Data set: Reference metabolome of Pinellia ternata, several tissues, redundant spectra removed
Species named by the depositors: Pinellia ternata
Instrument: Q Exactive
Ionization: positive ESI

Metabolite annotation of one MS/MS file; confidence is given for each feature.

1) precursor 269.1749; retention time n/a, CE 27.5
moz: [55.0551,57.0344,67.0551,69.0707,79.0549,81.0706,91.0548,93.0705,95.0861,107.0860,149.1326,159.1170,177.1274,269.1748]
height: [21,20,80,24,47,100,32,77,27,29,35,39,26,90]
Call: The ion is C15H25O4+.
Peak formulas, by exact mass: 55.0551 = C4H7+; 57.0344 = C3H5O+; 67.0551 = C5H7+; 69.0707 = C5H9+; 79.0549 = C6H7+; 81.0706 = C6H9+; 91.0548 = C7H7+; 93.0705 = C7H9+; 95.0861 = C7H11+; 107.0860 = C8H11+; 149.1326 = C11H17+; 159.1170 = C12H15+; 177.1274 = C12H17O+; 269.1748 = C15H25O4+ precursor

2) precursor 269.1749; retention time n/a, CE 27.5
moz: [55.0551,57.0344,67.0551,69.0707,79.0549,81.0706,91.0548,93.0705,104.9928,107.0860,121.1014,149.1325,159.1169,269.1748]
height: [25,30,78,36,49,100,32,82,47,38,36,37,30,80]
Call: The ion is C15H25O4+.
Peak formulas, by exact mass: 55.0551 = C4H7+; 57.0344 = C3H5O+; 67.0551 = C5H7+; 69.0707 = C5H9+; 79.0549 = C6H7+; 81.0706 = C6H9+; 91.0548 = C7H7+; 93.0705 = C7H9+; 107.0860 = C8H11+; 121.1014 = C9H13+; 149.1325 = C11H17+; 159.1169 = C12H15+; 269.1748 = C15H25O4+ precursor

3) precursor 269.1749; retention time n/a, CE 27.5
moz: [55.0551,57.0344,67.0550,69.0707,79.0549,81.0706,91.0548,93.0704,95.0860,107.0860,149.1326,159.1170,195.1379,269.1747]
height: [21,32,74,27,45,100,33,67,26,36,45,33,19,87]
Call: The ion is C15H25O4+.
Peak formulas, by exact mass: 55.0551 = C4H7+; 57.0344 = C3H5O+; 67.0550 = C5H7+; 69.0707 = C5H9+; 79.0549 = C6H7+; 81.0706 = C6H9+; 91.0548 = C7H7+; 93.0704 = C7H9+; 95.0860 = C7H11+; 107.0860 = C8H11+; 149.1326 = C11H17+; 159.1170 = C12H15+; 195.1379 = C12H19O2+; 269.1747 = C15H25O4+ precursor

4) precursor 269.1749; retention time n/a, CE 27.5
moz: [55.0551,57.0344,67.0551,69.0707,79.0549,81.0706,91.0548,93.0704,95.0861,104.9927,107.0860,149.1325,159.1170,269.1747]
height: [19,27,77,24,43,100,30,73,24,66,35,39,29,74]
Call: The ion is C15H25O4+.
Peak formulas, by exact mass: 55.0551 = C4H7+; 57.0344 = C3H5O+; 67.0551 = C5H7+; 69.0707 = C5H9+; 79.0549 = C6H7+; 81.0706 = C6H9+; 91.0548 = C7H7+; 93.0704 = C7H9+; 95.0861 = C7H11+; 107.0860 = C8H11+; 149.1325 = C11H17+; 159.1170 = C12H15+; 269.1747 = C15H25O4+ precursor

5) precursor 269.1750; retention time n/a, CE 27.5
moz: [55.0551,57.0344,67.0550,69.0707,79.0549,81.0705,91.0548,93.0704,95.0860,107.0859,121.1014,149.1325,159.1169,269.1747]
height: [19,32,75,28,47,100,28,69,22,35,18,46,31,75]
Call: The ion is C15H25O4+.
Peak formulas, by exact mass: 55.0551 = C4H7+; 57.0344 = C3H5O+; 67.0550 = C5H7+; 69.0707 = C5H9+; 79.0549 = C6H7+; 81.0705 = C6H9+; 91.0548 = C7H7+; 93.0704 = C7H9+; 95.0860 = C7H11+; 107.0859 = C8H11+; 121.1014 = C9H13+; 149.1325 = C11H17+; 159.1169 = C12H15+; 269.1747 = C15H25O4+ precursor

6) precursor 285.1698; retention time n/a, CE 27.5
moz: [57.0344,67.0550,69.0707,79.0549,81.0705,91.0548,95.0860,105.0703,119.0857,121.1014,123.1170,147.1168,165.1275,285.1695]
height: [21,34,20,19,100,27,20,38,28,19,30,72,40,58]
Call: The ion is C15H25O5+.
Peak formulas, by exact mass: 57.0344 = C3H5O+; 67.0550 = C5H7+; 69.0707 = C5H9+; 79.0549 = C6H7+; 81.0705 = C6H9+; 91.0548 = C7H7+; 95.0860 = C7H11+; 105.0703 = C8H9+; 119.0857 = C9H11+; 121.1014 = C9H13+; 123.1170 = C9H15+; 147.1168 = C11H15+; 165.1275 = C11H17O+; 285.1695 = C15H25O5+ precursor

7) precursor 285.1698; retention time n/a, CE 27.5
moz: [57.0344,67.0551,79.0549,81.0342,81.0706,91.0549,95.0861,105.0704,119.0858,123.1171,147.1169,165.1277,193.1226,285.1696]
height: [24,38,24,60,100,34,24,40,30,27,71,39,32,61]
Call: The ion is C15H25O5+.
Peak formulas, by exact mass: 57.0344 = C3H5O+; 67.0551 = C5H7+; 79.0549 = C6H7+; 81.0342 = C5H5O+; 81.0706 = C6H9+; 91.0549 = C7H7+; 95.0861 = C7H11+; 105.0704 = C8H9+; 119.0858 = C9H11+; 123.1171 = C9H15+; 147.1169 = C11H15+; 165.1277 = C11H17O+; 193.1226 = C12H17O2+; 285.1696 = C15H25O5+ precursor

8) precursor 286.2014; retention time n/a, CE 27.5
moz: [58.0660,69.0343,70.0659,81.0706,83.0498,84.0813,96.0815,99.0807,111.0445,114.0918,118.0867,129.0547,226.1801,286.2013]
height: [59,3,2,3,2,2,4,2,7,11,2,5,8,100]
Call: The ion is C15H28NO4+.
Peak formulas, by exact mass: 58.0660 = C3H8N+; 69.0343 = C4H5O+; 81.0706 = C6H9+; 84.0813 = C5H10N+; 96.0815 = C6H10N+; 111.0445 = C6H7O2+; 114.0918 = C6H12NO+; 129.0547 = C6H9O3+; 226.1801 = C13H24NO2+; 286.2013 = C15H28NO4+ precursor

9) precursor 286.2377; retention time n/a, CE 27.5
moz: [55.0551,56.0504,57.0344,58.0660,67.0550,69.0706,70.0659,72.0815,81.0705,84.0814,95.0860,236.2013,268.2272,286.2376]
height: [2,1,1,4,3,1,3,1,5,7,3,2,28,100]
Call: Likely formula C16H31NO3 ([M+H]+, ion C16H32NO3+).
Peak formulas, by exact mass: 55.0551 = C4H7+; 56.0504 = C3H6N+; 57.0344 = C3H5O+; 58.0660 = C3H8N+; 67.0550 = C5H7+; 69.0706 = C5H9+; 70.0659 = C4H8N+; 72.0815 = C4H10N+; 81.0705 = C6H9+; 84.0814 = C5H10N+; 95.0860 = C7H11+; 236.2013 = C15H26NO+; 268.2272 = C16H30NO2+; 286.2376 = C16H32NO3+ precursor
Ranked candidates for C16H31NO3 [M+H]+: CC1NC(CCCCCCCCCC(=O)O)CCC1O (in silico) (0.19); none of these (0.81)

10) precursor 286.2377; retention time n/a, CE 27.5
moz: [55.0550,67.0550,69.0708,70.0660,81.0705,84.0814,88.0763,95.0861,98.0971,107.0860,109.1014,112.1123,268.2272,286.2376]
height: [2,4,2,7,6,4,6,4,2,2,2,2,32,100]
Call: Likely formula C16H31NO3 ([M+H]+, ion C16H32NO3+).
Peak formulas, by exact mass: 55.0550 = C4H7+; 67.0550 = C5H7+; 69.0708 = C5H9+; 70.0660 = C4H8N+; 81.0705 = C6H9+; 84.0814 = C5H10N+; 88.0763 = C4H10NO+; 95.0861 = C7H11+; 98.0971 = C6H12N+; 107.0860 = C8H11+; 109.1014 = C8H13+; 112.1123 = C7H14N+; 268.2272 = C16H30NO2+; 286.2376 = C16H32NO3+ precursor
Ranked candidates for C16H31NO3 [M+H]+: CC1NC(CCCCCCCCCC(=O)O)CCC1O (in silico) (0.13); none of these (0.87)

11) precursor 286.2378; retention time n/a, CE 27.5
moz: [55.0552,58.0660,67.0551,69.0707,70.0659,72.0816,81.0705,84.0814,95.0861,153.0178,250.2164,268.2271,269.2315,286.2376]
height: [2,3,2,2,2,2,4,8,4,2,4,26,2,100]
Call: Likely formula C16H31NO3 ([M+H]+, ion C16H32NO3+).
Peak formulas, by exact mass: 55.0552 = C4H7+; 58.0660 = C3H8N+; 67.0551 = C5H7+; 69.0707 = C5H9+; 70.0659 = C4H8N+; 72.0816 = C4H10N+; 81.0705 = C6H9+; 84.0814 = C5H10N+; 95.0861 = C7H11+; 250.2164 = C16H28NO+; 268.2271 = C16H30NO2+; 286.2376 = C16H32NO3+ precursor
Ranked candidates for C16H31NO3 [M+H]+: CC1NC(CCCCCCCCCC(=O)O)CCC1O (in silico) (0.19); none of these (0.81)

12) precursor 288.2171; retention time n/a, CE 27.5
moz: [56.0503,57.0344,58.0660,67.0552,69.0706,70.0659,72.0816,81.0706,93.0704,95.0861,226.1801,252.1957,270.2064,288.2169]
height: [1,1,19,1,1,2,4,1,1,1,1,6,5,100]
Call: The ion is C15H30NO4+.
Peak formulas, by exact mass: 56.0503 = C3H6N+; 57.0344 = C3H5O+; 58.0660 = C3H8N+; 67.0552 = C5H7+; 69.0706 = C5H9+; 70.0659 = C4H8N+; 72.0816 = C4H10N+; 81.0706 = C6H9+; 93.0704 = C7H9+; 95.0861 = C7H11+; 226.1801 = C13H24NO2+; 252.1957 = C15H26NO2+; 270.2064 = C15H28NO3+; 288.2169 = C15H30NO4+ precursor
